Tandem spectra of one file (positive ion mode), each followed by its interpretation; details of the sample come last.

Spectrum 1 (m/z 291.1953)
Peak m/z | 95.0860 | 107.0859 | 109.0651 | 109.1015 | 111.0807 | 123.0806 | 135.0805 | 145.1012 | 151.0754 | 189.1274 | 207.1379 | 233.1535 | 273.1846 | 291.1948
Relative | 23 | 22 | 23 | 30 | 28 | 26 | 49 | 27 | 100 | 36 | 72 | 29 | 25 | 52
annotation | C7H11+ | C8H11+ | C7H9O+ | C8H13+ | C7H11O+ | C8H11O+ | C9H11O+ | C11H13+ | C9H11O2+ | C13H17O+ | C13H19O2+ | C15H21O2+ | C18H25O2+ | precursor
Identity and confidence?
The ion is C18H27O3+. It comes off at 482 s.

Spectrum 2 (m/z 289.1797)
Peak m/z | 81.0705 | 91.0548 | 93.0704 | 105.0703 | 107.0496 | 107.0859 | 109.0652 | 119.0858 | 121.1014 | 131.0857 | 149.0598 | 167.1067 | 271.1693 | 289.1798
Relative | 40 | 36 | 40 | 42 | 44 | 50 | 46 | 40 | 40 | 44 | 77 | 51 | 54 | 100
annotation | C6H9+ | C7H7+ | C7H9+ | C8H9+ | C7H7O+ | C8H11+ | C7H9O+ | C9H11+ | C9H13+ | C10H11+ | C9H9O2+ | C10H15O2+ | C18H23O2+ | precursor
Which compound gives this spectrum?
Likely formula C18H24O3 ([M+H]+, ion C18H25O3+). It comes off at 482 s.

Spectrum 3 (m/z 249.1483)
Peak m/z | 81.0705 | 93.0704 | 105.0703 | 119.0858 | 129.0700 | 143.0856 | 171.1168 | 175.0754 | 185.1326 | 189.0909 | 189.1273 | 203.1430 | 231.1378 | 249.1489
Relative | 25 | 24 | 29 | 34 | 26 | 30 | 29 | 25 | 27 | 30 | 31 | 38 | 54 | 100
annotation | C6H9+ | C7H9+ | C8H9+ | C9H11+ | C10H9+ | C11H11+ | C13H15+ | C11H11O2+ | C14H17+ | C12H13O2+ | C13H17O+ | C14H19O+ | C15H19O2+ | precursor
What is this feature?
The ion is C15H21O3+. It comes off at 482 s.

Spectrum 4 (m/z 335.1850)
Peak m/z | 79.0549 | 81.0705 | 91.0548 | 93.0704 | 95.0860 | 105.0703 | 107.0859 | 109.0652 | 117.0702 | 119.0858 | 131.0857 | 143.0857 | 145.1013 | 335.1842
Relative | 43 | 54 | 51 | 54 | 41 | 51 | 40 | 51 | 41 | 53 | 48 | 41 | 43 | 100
annotation | C6H7+ | C6H9+ | C7H7+ | C7H9+ | C7H11+ | C8H9+ | C8H11+ | C7H9O+ | C9H9+ | C9H11+ | C10H11+ | C11H11+ | C11H13+ | precursor
What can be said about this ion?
The ion is C19H27O5+. It comes off at 483 s.

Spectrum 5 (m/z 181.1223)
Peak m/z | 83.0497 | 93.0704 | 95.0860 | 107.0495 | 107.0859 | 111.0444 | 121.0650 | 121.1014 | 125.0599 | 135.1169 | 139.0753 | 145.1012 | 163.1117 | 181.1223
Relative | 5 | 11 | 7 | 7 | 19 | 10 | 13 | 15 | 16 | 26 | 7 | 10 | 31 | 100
annotation | - | C7H9+ | C7H11+ | C7H7O+ | C8H11+ | C6H7O2+ | C8H9O+ | C9H13+ | C7H9O2+ | C10H15+ | C8H11O2+ | C11H13+ | C11H15O+ | precursor
Identity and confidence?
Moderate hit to Dihydroactinidiolide, CC1(C)CCCC2(C)OC(=O)C=C12; C11H16O2 as [M+H]+. The formula is firmer than the structure. It comes off at 484 s.

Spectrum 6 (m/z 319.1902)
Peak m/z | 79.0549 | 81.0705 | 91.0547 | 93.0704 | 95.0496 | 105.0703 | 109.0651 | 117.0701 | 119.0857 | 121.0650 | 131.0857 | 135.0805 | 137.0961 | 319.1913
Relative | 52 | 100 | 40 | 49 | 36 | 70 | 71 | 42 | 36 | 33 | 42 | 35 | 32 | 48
annotation | C6H7+ | C6H9+ | C7H7+ | C7H9+ | C6H7O+ | C8H9+ | C7H9O+ | C9H9+ | C9H11+ | C8H9O+ | C10H11+ | C9H11O+ | C9H13O+ | precursor
Annotation?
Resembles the [M+H]+ spectrum of 4-Androsten-11beta-ol-3,17-dione (CC12CC(O)C3C(CCC4=CC(=O)CCC43C)C1CCC2=O, m/z 303.1955); the precursor differs by +O. Likely C19H26O4, observed as [M+H]+. The formula is firmer than the structure. It comes off at 484 s.

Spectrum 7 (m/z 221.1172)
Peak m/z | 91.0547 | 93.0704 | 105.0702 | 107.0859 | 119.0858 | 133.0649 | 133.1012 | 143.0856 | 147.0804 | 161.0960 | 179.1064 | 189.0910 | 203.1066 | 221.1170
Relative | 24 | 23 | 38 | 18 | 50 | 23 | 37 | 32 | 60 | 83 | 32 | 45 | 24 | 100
annotation | C7H7+ | C7H9+ | C8H9+ | C8H11+ | C9H11+ | C9H9O+ | C10H13+ | C11H11+ | C10H11O+ | C11H13O+ | C11H15O2+ | C12H13O2+ | C13H15O2+ | precursor
Annotation?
The ion is C13H17O3+. It comes off at 484 s.

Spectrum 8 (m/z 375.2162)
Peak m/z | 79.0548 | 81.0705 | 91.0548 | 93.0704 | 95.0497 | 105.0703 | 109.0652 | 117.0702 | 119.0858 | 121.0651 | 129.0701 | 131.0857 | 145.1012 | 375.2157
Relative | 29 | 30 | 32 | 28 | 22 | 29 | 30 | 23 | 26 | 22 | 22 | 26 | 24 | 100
annotation | C6H7+ | C6H9+ | C7H7+ | C7H9+ | C6H7O+ | C8H9+ | C7H9O+ | C9H9+ | C9H11+ | C8H9O+ | C10H9+ | C10H11+ | C11H13+ | precursor
Best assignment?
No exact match. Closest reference: Bufarenogin, CC12CCC(O)CC1CCC1C2C(=O)C(O)C2(C)C(c3ccc(=O)oc3)CCC12O ([M+H]+ 417.2272), shifted by -42.0106 (-C2H2O). Ion C22H31O5+, neutral C22H30O5. The scaffold is a hypothesis. It comes off at 484 s.

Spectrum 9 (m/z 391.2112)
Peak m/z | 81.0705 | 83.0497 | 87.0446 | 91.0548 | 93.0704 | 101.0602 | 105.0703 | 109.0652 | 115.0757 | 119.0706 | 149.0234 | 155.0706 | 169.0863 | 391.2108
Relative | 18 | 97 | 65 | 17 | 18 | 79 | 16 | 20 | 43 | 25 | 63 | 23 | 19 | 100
annotation | C6H9+ | C5H7O+ | C4H7O2+ | C7H7+ | C7H9+ | C5H9O2+ | C8H9+ | C7H9O+ | C6H11O2+ | C5H11O3+ | C8H5O3+ | C8H11O3+ | C9H13O3+ | precursor
Identity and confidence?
Level 4: C22H31O6+. It comes off at 485 s.

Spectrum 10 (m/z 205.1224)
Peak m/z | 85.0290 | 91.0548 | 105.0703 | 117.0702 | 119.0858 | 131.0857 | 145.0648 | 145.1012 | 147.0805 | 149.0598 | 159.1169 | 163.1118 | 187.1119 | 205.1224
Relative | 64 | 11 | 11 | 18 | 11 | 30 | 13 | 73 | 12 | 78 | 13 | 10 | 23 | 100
annotation | C4H5O2+ | C7H7+ | C8H9+ | C9H9+ | C9H11+ | C10H11+ | C10H9O+ | C11H13+ | C10H11O+ | C9H9O2+ | C12H15+ | C11H15O+ | C13H15O+ | precursor
Annotation?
The ion is C13H17O2+. It comes off at 488 s.

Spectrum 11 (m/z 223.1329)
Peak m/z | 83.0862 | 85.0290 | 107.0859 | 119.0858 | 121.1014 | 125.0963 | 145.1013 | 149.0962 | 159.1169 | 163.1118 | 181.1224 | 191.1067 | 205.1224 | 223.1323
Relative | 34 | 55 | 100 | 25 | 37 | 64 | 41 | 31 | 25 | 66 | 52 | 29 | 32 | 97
annotation | C6H11+ | C4H5O2+ | C8H11+ | C9H11+ | C9H13+ | C8H13O+ | C11H13+ | C10H13O+ | C12H15+ | C11H15O+ | C11H17O2+ | C12H15O2+ | C13H17O2+ | precursor
Identity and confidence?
The ion is C13H19O3+. It comes off at 488 s.

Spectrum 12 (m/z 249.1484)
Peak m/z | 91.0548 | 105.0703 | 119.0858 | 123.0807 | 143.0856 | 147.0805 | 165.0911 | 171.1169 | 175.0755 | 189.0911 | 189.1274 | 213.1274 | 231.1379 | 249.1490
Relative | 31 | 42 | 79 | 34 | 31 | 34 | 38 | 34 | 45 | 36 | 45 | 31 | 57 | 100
annotation | C7H7+ | C8H9+ | C9H11+ | C8H11O+ | C11H11+ | C10H11O+ | C10H13O2+ | C13H15+ | C11H11O2+ | C12H13O2+ | C13H17O+ | C15H17O+ | C15H19O2+ | precursor
What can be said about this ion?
Likely formula C15H20O3 ([M+H]+, ion C15H21O3+). It comes off at 489 s.

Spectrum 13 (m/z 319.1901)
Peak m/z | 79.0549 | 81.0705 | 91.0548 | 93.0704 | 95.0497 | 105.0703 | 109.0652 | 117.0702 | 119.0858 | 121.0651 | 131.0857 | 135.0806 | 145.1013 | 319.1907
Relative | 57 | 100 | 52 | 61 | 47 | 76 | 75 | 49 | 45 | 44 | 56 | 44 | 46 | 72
annotation | C6H7+ | C6H9+ | C7H7+ | C7H9+ | C6H7O+ | C8H9+ | C7H9O+ | C9H9+ | C9H11+ | C8H9O+ | C10H11+ | C9H11O+ | C11H13+ | precursor
What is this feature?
The ion is C19H27O4+. It comes off at 490 s.

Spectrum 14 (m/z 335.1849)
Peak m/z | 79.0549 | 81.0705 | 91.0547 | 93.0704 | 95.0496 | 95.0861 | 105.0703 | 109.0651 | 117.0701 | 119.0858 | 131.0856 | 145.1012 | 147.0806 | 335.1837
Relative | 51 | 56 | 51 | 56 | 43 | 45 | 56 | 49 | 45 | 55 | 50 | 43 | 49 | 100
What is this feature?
Unassigned. It comes off at 490 s.

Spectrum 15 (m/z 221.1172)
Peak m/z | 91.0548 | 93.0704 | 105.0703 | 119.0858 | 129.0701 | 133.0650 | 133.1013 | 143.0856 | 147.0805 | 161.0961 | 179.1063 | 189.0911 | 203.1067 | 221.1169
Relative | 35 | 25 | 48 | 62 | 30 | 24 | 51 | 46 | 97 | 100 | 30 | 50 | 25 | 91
annotation | C7H7+ | C7H9+ | C8H9+ | C9H11+ | C10H9+ | C9H9O+ | C10H13+ | C11H11+ | C10H11O+ | C11H13O+ | C11H15O2+ | C12H13O2+ | C13H15O2+ | precursor
Identity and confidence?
The ion is C13H17O3+. It comes off at 490 s.

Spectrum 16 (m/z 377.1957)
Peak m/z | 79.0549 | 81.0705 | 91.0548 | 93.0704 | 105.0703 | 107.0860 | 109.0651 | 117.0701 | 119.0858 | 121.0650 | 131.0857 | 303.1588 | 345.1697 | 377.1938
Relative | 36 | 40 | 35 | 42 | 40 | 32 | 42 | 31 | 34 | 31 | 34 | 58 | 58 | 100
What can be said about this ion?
No annotation. It comes off at 491 s.

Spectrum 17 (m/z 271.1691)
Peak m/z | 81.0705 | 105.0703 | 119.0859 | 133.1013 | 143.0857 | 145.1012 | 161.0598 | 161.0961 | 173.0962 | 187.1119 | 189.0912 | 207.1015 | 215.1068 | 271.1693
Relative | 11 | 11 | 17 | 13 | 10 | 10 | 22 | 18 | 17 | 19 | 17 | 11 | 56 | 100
annotation | C6H9+ | C8H9+ | C9H11+ | C10H13+ | C11H11+ | C11H13+ | C10H9O2+ | C11H13O+ | C12H13O+ | C13H15O+ | C12H13O2+ | - | C14H15O2+ | precursor
Identity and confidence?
The ion is C18H23O2+. It comes off at 491 s.

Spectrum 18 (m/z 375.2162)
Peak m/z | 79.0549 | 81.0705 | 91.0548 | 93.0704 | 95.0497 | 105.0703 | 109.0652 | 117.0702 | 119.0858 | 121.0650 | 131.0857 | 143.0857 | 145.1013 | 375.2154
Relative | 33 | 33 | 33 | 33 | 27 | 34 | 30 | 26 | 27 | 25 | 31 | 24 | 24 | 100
annotation | C6H7+ | C6H9+ | C7H7+ | C7H9+ | C6H7O+ | C8H9+ | C7H9O+ | C9H9+ | C9H11+ | C8H9O+ | C10H11+ | C11H11+ | C11H13+ | precursor
What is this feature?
The ion is C22H31O5+. It comes off at 492 s.

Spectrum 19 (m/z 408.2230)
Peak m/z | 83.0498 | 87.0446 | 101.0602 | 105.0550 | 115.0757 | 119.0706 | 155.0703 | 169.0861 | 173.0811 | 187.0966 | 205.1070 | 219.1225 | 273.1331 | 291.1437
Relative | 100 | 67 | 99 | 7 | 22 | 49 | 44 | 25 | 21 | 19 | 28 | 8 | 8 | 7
annotation | C5H7O+ | C4H7O2+ | C5H9O2+ | C4H9O3+ | C6H11O2+ | C5H11O3+ | C8H11O3+ | C9H13O3+ | C8H13O4+ | C9H15O4+ | C9H17O5+ | C10H19O5+ | C13H21O6+ | C13H23O7+
What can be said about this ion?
Likely formula C18H30O9 ([M+NH4]+, ion C18H34NO9+). Class: Carboxylic acids and derivatives. It comes off at 492 s.

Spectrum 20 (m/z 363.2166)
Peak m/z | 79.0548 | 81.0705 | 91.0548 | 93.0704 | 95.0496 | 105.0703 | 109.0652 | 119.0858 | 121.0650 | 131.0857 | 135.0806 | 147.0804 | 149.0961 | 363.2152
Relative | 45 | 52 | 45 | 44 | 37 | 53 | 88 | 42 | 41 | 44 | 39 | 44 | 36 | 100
annotation | C6H7+ | C6H9+ | C7H7+ | C7H9+ | C6H7O+ | C8H9+ | C7H9O+ | C9H11+ | C8H9O+ | C10H11+ | C9H11O+ | C10H11O+ | C10H13O+ | precursor
What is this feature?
Likely formula C21H30O5 ([M+H]+, ion C21H31O5+). It comes off at 493 s.

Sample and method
Source given for the study: environmental samples
Instrument: Q Exactive
Extract: PPL solid-phase extraction
Method: positive mode
Material: seawater dissolved organic matter
Dataset: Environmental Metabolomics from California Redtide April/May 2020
